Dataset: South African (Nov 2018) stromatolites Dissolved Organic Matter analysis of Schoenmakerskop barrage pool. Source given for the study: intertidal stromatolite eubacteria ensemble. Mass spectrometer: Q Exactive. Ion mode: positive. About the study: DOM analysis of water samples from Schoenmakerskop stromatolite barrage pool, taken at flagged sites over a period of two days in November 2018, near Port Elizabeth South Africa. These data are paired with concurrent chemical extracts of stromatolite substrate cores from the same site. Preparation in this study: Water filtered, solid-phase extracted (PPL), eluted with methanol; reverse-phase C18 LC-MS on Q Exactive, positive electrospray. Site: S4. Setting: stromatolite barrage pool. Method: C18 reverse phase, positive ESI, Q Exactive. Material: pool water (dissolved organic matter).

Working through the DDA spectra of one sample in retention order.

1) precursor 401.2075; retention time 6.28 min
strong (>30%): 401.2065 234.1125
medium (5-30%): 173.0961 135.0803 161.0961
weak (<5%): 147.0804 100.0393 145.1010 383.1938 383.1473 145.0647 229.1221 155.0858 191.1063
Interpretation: Tentative composition C22H29N2O5+.
Fragment ions: 401.2065 C22H29N2O5+ (precursor) | 234.1125 C13H16NO3+ | 173.0961 C12H13O+ | 161.0961 C11H13O+ | 147.0804 C10H11O+ | 145.1010 C11H13+ | 100.0393 C4H6NO2+

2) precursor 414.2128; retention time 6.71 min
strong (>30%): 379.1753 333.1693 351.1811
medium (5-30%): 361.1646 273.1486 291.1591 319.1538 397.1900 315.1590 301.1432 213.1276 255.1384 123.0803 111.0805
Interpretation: Likely formula C20H28O8 ([M+NH4]+, ion C20H32NO8+).
Fragment ions: 379.1753 C20H27O7+ (loss of H2O + NH3) | 361.1646 C20H25O6+ (loss of 2 H2O + NH3) | 351.1811 C19H27O6+ (loss of CH5NO2) | 333.1693 C19H25O5+ (loss of CH7NO3) | 319.1538 C18H23O5+ (loss of C2H9NO3) | 315.1590 C19H23O4+ (loss of CH9NO4) | 301.1432 C18H21O4+ | 291.1591 C17H23O4+ | 273.1486 C17H21O3+ | 255.1384 C17H19O2+ | 213.1276 C15H17O+ | 111.0805 C7H11O+

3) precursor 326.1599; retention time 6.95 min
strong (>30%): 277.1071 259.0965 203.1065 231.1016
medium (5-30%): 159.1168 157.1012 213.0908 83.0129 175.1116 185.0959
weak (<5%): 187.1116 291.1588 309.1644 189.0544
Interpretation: Likely formula C16H20O6 ([M+NH4]+, ion C16H24NO6+).
Fragment ions: 277.1071 C15H17O5+ (loss of CH7NO) | 259.0965 C15H15O4+ (loss of CH9NO2) | 231.1016 C14H15O3+ (loss of C2H9NO3) | 213.0908 C14H13O2+ | 203.1065 C13H15O2+ | 187.1116 C13H15O+ | 185.0959 C13H13O+ | 175.1116 C12H15O+ | 159.1168 C12H15+ | 157.1012 C12H13+ | 83.0129 C4H3O2+
Structure candidates for C16H20O6 [M+NH4]+, most likely first: COC1OC(=O)CC2C3CCCC4(C)C(=O)OC(C34)C3OC123, p=0.23 | COC1OC(=O)C=C2C3CCCC4(C)C(=O)OC(C(O)C21)C34, p=0.03 | something else, p=0.74

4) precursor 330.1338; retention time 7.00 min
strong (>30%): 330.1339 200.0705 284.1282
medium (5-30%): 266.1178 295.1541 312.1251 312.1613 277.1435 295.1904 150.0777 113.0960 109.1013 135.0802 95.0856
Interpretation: The ion is C18H20NO5+.
Fragment ions: 330.1339 C18H20NO5+ (precursor) | 284.1282 C17H18NO3+ (loss of CH2O2) | 266.1178 C17H16NO2+ (loss of CH2O2 + H2O) | 200.0705 C12H10NO2+ | 113.0960 C7H13O+ | 109.1013 C8H13+ | 95.0856 C7H11+

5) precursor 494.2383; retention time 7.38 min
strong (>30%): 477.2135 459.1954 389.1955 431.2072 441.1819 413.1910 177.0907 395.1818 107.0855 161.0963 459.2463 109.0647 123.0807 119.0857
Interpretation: Likely formula C25H32O9 ([M+NH4]+, ion C25H36NO9+).
Fragment ions: 477.2135 C25H33O9+ (loss of NH3) | 431.2072 C24H31O7+ (loss of CH5NO2) | 389.1955 C22H29O6+ | 177.0907 C11H13O2+ | 161.0963 C11H13O+ | 119.0857 C9H11+ | 109.0647 C7H9O+ | 107.0855 C8H11+

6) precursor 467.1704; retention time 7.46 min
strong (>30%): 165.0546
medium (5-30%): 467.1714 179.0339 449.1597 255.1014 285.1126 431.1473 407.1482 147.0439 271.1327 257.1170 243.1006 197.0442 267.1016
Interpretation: The ion is C26H27O8+.
Fragment ions: 467.1714 C26H27O8+ (precursor) | 449.1597 C26H25O7+ (loss of H2O) | 407.1482 C24H23O6+ (loss of C2H4O2) | 285.1126 C17H17O4+ | 271.1327 C17H19O3+ | 267.1016 C17H15O3+ | 257.1170 C16H17O3+ | 255.1014 C16H15O3+ | 243.1006 C15H15O3+ | 197.0442 C9H9O5+ | 179.0339 C9H7O4+ | 165.0546 C9H9O3+ | 147.0439 C9H7O2+

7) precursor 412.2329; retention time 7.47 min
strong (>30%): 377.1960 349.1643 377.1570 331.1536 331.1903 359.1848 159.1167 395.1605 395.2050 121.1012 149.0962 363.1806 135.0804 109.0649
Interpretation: The ion is C21H34NO7+.
Fragment ions: 395.2050 C21H31O7+ (loss of NH3) | 377.1960 C21H29O6+ (loss of H2O + NH3) | 363.1806 C20H27O6+ (loss of CH7NO) | 359.1848 C21H27O5+ (loss of 2 H2O + NH3) | 349.1643 C19H25O6+ (loss of C2H9NO) | 331.1903 C20H27O4+ (loss of CH7NO3) | 331.1536 C19H23O5+ (loss of C2H11NO2) | 159.1167 C12H15+ | 149.0962 C10H13O+ | 109.0649 C7H9O+

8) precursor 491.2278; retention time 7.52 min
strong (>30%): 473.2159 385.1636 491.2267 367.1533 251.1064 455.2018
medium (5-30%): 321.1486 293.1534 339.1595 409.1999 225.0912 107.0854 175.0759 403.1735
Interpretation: The ion is C26H35O9+.
Fragment ions: 491.2267 C26H35O9+ (precursor) | 473.2159 C26H33O8+ (loss of H2O) | 409.1999 C25H29O5+ (loss of CH6O4) | 385.1636 C22H25O6+ | 339.1595 C21H23O4+ | 293.1534 C20H21O2+ | 251.1064 C17H15O2+ | 225.0912 C15H13O2+ | 175.0759 C11H11O2+ | 107.0854 C8H11+

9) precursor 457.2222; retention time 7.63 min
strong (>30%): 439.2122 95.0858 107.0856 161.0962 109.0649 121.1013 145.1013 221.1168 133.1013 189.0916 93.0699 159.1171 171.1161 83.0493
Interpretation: Not annotated.

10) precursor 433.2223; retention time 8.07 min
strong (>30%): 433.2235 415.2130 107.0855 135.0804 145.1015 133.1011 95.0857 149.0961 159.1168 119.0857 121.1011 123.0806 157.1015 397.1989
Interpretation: The ion is C24H33O7+.
Fragment ions: 433.2235 C24H33O7+ (precursor) | 415.2130 C24H31O6+ (loss of H2O) | 159.1168 C12H15+ | 157.1015 C12H13+ | 149.0961 C10H13O+ | 145.1015 C11H13+ | 119.0857 C9H11+ | 107.0855 C8H11+ | 95.0857 C7H11+

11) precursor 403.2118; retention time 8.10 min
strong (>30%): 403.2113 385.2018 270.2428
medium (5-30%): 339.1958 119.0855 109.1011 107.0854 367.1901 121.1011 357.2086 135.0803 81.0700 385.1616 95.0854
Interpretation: The ion is C23H31O6+.
Fragment ions: 403.2113 C23H31O6+ (precursor) | 385.2018 C23H29O5+ (loss of H2O) | 367.1901 C23H27O4+ (loss of 2 H2O) | 339.1958 C22H27O3+ (loss of CH2O2 + H2O) | 119.0855 C9H11+ | 109.1011 C8H13+ | 107.0854 C8H11+ | 95.0854 C7H11+ | 81.0700 C6H9+

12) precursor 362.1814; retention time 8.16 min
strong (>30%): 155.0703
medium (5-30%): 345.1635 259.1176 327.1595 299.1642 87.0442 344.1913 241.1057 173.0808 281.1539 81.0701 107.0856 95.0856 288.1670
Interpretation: Likely formula C16H24O8 ([M+NH4]+, ion C16H28NO8+).
Fragment ions: 259.1176 C12H19O6+ | 173.0808 C8H13O4+ | 155.0703 C8H11O3+ | 107.0856 C8H11+ | 95.0856 C7H11+ | 87.0442 C4H7O2+ | 81.0701 C6H9+
Structure candidates for C16H24O8 [M+NH4]+, most likely first: CC1CC(=O)OC(C)CC(=O)OC(C)CC(=O)OC(C)CC(=O)O1, p=0.53 | something else, p=0.47

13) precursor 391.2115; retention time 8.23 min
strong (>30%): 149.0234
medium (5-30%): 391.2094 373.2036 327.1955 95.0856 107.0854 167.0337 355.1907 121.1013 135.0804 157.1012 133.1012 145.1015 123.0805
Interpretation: The ion is C22H31O6+.
Fragment ions: 391.2094 C22H31O6+ (precursor) | 355.1907 C22H27O4+ (loss of 2 H2O) | 327.1955 C21H27O3+ (loss of CH2O2 + H2O) | 167.0337 C8H7O4+ | 157.1012 C12H13+ | 149.0234 C8H5O3+ | 145.1015 C11H13+ | 107.0854 C8H11+ | 95.0856 C7H11+

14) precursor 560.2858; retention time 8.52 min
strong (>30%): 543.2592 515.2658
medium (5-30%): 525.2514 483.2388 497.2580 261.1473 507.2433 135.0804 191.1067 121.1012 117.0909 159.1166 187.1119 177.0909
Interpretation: Likely formula C30H38O9 ([M+NH4]+, ion C30H42NO9+).
Fragment ions: 543.2592 C30H39O9+ (loss of NH3) | 515.2658 C29H39O8+ (loss of CH3NO) | 483.2388 C28H35O7+ (loss of C2H7NO2) | 191.1067 C12H15O2+ | 187.1119 C13H15O+ | 177.0909 C11H13O2+ | 159.1166 C12H15+ | 117.0909 C6H13O2+

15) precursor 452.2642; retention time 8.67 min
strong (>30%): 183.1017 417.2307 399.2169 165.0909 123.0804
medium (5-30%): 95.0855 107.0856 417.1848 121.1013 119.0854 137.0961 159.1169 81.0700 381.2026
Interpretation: Likely formula C24H34O7 ([M+NH4]+, ion C24H38NO7+).
Fragment ions: 399.2169 C24H31O5+ (loss of 2 H2O + NH3) | 183.1017 C10H15O3+ | 165.0909 C10H13O2+ | 159.1169 C12H15+ | 137.0961 C9H13O+ | 119.0854 C9H11+ | 107.0856 C8H11+ | 95.0855 C7H11+ | 81.0700 C6H9+

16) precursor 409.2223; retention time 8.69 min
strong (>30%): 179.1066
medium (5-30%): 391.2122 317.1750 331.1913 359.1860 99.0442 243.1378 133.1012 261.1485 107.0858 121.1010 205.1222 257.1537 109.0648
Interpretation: The ion is C22H33O7+.
Fragment ions: 391.2122 C22H31O6+ (loss of H2O) | 359.1860 C21H27O5+ (loss of CH6O2) | 331.1913 C20H27O4+ (loss of C2H6O3) | 317.1750 C19H25O4+ (loss of C3H8O3) | 261.1485 C16H21O3+ | 257.1537 C17H21O2+ | 243.1378 C16H19O2+ | 205.1222 C13H17O2+ | 179.1066 C11H15O2+ | 109.0648 C7H9O+ | 107.0858 C8H11+ | 99.0442 C5H7O2+

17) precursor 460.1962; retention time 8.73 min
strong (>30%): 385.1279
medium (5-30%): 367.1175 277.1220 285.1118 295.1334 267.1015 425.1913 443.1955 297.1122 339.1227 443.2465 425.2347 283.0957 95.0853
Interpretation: Likely formula C24H26O8 ([M+NH4]+, ion C24H30NO8+).
Fragment ions: 385.1279 C21H21O7+ (loss of C3H9NO) | 367.1175 C21H19O6+ (loss of C3H11NO2) | 339.1227 C20H19O5+ | 297.1122 C18H17O4+ | 295.1334 C19H19O3+ | 285.1118 C17H17O4+ | 283.0957 C17H15O4+ | 277.1220 C19H17O2+ | 267.1015 C17H15O3+ | 95.0853 C7H11+
Structure candidates for C24H26O8 [M+NH4]+, most likely first: berkeleyacetal C, CC1OC2OC(=O)C3(C)CC4C5(CO5)C5=CC(=O)OC(C)(C)C5=CC(=O)C4(C)C(C1=O)C23, p=0.10 | something else, p=0.90

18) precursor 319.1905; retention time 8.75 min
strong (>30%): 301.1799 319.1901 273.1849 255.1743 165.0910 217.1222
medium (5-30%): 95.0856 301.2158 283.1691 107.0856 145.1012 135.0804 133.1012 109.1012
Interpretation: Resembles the [M+H]+ spectrum of parthenolide (C=C1C(=O)OC2C1CCC(C)=CCCC1(C)OC21, m/z 249.1485); the precursor differs by +C4H6O. That gives C19H26O4 ([M+H]+). The formula is firmer than the structure.
Fragment ions: 319.1901 C19H27O4+ (precursor) | 301.1799 C19H25O3+ (loss of H2O) | 283.1691 C19H23O2+ (loss of 2 H2O) | 273.1849 C18H25O2+ (loss of CH2O2) | 255.1743 C18H23O+ (loss of CH2O2 + H2O) | 217.1222 C14H17O2+ | 145.1012 C11H13+ | 109.1012 C8H13+ | 107.0856 C8H11+ | 95.0856 C7H11+

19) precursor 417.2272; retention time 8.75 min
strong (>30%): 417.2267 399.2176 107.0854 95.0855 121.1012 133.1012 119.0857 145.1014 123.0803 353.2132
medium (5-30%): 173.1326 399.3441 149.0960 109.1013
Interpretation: The ion is C24H33O6+.
Fragment ions: 417.2267 C24H33O6+ (precursor) | 399.2176 C24H31O5+ (loss of H2O) | 173.1326 C13H17+ | 149.0960 C10H13O+ | 145.1014 C11H13+ | 119.0857 C9H11+ | 109.1013 C8H13+ | 107.0854 C8H11+ | 95.0855 C7H11+

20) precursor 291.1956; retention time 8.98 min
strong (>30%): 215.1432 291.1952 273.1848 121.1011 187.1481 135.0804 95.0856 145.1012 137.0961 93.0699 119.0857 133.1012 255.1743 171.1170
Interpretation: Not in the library, but it fragments like (5alpha)-Estrane-3,17-dione (CC12CCC3C4CCC(=O)CC4CCC3C1CCC2=O) offset by +15.9949 = +O. Ion C18H27O3+, neutral C18H26O3. The formula is firmer than the structure.
Fragment ions: 291.1952 C18H27O3+ (precursor) | 273.1848 C18H25O2+ (loss of H2O) | 255.1743 C18H23O+ (loss of 2 H2O) | 215.1432 C15H19O+ (loss of C3H8O2) | 187.1481 C14H19+ | 171.1170 C13H15+ | 145.1012 C11H13+ | 137.0961 C9H13O+ | 119.0857 C9H11+ | 95.0856 C7H11+ | 93.0699 C7H9+

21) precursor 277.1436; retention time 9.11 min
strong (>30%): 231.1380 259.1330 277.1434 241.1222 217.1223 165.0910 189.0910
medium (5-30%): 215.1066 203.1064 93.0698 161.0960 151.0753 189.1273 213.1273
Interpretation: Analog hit: Terrecyclic Acid | C=C1C(=O)CC2C3CCC(C(=O)O)C12CC3(C)C | [M+H]+ | delta +27.9949 | +CO. That gives C16H20O4 ([M+H]+). Treat the relationship as a lead only.
Fragment ions: 277.1434 C16H21O4+ (precursor) | 259.1330 C16H19O3+ (loss of H2O) | 241.1222 C16H17O2+ (loss of 2 H2O) | 231.1380 C15H19O2+ (loss of CH2O2) | 217.1223 C14H17O2+ (loss of C2H4O2) | 213.1273 C15H17O+ (loss of CH2O2 + H2O) | 203.1064 C13H15O2+ (loss of C3H6O2) | 189.1273 C13H17O+ (loss of C3H4O3) | 189.0910 C12H13O2+ (loss of C4H8O2) | 165.0910 C10H13O2+ | 161.0960 C11H13O+ | 151.0753 C9H11O2+ | 93.0698 C7H9+

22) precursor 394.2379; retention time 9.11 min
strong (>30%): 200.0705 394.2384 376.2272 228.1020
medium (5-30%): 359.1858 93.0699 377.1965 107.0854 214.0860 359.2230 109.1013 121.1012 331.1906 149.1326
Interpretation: Tentative composition C25H32NO3+.
Fragment ions: 394.2384 C25H32NO3+ (precursor) | 376.2272 C25H30NO2+ (loss of H2O) | 228.1020 C14H14NO2+ | 214.0860 C13H12NO2+ | 200.0705 C12H10NO2+ | 149.1326 C11H17+ | 109.1013 C8H13+ | 107.0854 C8H11+ | 93.0699 C7H9+

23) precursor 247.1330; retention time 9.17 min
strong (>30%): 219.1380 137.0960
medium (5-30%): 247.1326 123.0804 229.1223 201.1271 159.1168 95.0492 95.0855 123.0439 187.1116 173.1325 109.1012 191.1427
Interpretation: The ion is C15H19O3+.
Fragment ions: 247.1326 C15H19O3+ (precursor) | 229.1223 C15H17O2+ (loss of H2O) | 219.1380 C14H19O2+ (loss of CO) | 201.1271 C14H17O+ (loss of CH2O2) | 191.1427 C13H19O+ (loss of C2O2) | 187.1116 C13H15O+ (loss of C2H4O2) | 173.1325 C13H17+ (loss of C2H2O3) | 159.1168 C12H15+ (loss of C3H4O3) | 137.0960 C9H13O+ | 123.0439 C7H7O2+ | 109.1012 C8H13+ | 95.0855 C7H11+ | 95.0492 C6H7O+

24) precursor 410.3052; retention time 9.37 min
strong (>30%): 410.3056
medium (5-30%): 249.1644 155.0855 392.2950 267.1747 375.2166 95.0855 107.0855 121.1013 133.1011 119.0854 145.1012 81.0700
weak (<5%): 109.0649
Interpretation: Tentative composition C27H40NO2+.
Fragment ions: 410.3056 C27H40NO2+ (precursor) | 392.2950 C27H38NO+ (loss of H2O) | 267.1747 C19H23O+ | 249.1644 C19H21+ | 155.0855 C12H11+ | 145.1012 C11H13+ | 119.0854 C9H11+ | 109.0649 C7H9O+ | 107.0855 C8H11+ | 95.0855 C7H11+ | 81.0700 C6H9+

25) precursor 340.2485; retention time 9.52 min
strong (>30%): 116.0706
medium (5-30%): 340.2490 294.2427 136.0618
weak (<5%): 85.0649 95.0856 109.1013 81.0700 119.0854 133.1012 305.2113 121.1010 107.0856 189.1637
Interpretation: Likely formula C19H33NO4 ([M+H]+, ion C19H34NO4+). Likely class: Carboxylic acids and derivatives.
Fragment ions: 340.2490 C19H34NO4+ (precursor) | 294.2427 C18H32NO2+ (loss of CH2O2) | 116.0706 C5H10NO2+

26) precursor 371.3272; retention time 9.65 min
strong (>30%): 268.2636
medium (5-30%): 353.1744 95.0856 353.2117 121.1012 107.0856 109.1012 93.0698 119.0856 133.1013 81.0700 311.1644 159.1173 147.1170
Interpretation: The ion is C21H43N2O3+.
Fragment ions: 268.2636 C17H34NO+ | 159.1173 C12H15+ | 147.1170 C11H15+ | 119.0856 C9H11+ | 109.1012 C8H13+ | 107.0856 C8H11+ | 95.0856 C7H11+ | 93.0698 C7H9+ | 81.0700 C6H9+

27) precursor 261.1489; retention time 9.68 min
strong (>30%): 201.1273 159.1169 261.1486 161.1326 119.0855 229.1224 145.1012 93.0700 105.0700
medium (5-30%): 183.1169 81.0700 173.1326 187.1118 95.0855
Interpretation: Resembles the [M+H]+ spectrum of 7alpha-Hydroxydehydrocostus lactone (C=C1CCC2(O)C(=C)C(=O)OC2C2C(=C)CCC12, m/z 247.1329); the precursor differs by +CH2. Likely C16H20O3, observed as [M+H]+. The formula is firmer than the structure.
Fragment ions: 261.1486 C16H21O3+ (precursor) | 229.1224 C15H17O2+ (loss of CH4O) | 201.1273 C14H17O+ (loss of C2H4O2) | 187.1118 C13H15O+ (loss of C3H6O2) | 183.1169 C14H15+ (loss of C2H6O3) | 173.1326 C13H17+ (loss of C3H4O3) | 161.1326 C12H17+ | 159.1169 C12H15+ | 145.1012 C11H13+ | 119.0855 C9H11+ | 105.0700 C8H9+ | 95.0855 C7H11+ | 93.0700 C7H9+ | 81.0700 C6H9+

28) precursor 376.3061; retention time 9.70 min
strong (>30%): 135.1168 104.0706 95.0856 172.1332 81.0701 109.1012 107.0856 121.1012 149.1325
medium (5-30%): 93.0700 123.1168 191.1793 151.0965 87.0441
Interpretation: Tentative composition C20H42NO5+.
Fragment ions: 191.1793 C14H23+ | 172.1332 C9H18NO2+ | 151.0965 C6H15O4+ | 149.1325 C11H17+ | 135.1168 C10H15+ | 123.1168 C9H15+ | 109.1012 C8H13+ | 107.0856 C8H11+ | 95.0856 C7H11+ | 93.0700 C7H9+ | 87.0441 C4H7O2+ | 81.0701 C6H9+

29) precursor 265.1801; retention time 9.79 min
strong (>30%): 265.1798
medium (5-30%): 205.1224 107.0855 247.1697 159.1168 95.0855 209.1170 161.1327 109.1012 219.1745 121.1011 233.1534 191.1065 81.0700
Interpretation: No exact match. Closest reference: Walleminone, C=C1CC(O)C(O)C(C)C(=O)CC2C1CC2(C)C ([M+H-H2O]+ 235.1693), shifted by +30.0106 (+CH2O). That gives C16H25O3+. The link is tentative.
Fragment ions: 265.1798 C16H25O3+ (precursor) | 247.1697 C16H23O2+ (loss of H2O) | 219.1745 C15H23O+ (loss of CH2O2) | 205.1224 C13H17O2+ (loss of C3H8O) | 191.1065 C12H15O2+ (loss of C4H10O) | 161.1327 C12H17+ | 159.1168 C12H15+ | 109.1012 C8H13+ | 107.0855 C8H11+ | 95.0855 C7H11+ | 81.0700 C6H9+

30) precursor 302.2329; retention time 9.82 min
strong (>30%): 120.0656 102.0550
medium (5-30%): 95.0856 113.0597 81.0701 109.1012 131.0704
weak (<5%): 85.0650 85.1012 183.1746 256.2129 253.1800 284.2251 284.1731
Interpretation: Likely formula C16H31NO4 ([M+H]+, ion C16H32NO4+).
Fragment ions: 131.0704 C6H11O3+ | 120.0656 C4H10NO3+ | 113.0597 C6H9O2+ | 109.1012 C8H13+ | 102.0550 C4H8NO2+ | 95.0856 C7H11+ | 85.0650 C5H9O+ | 81.0701 C6H9+
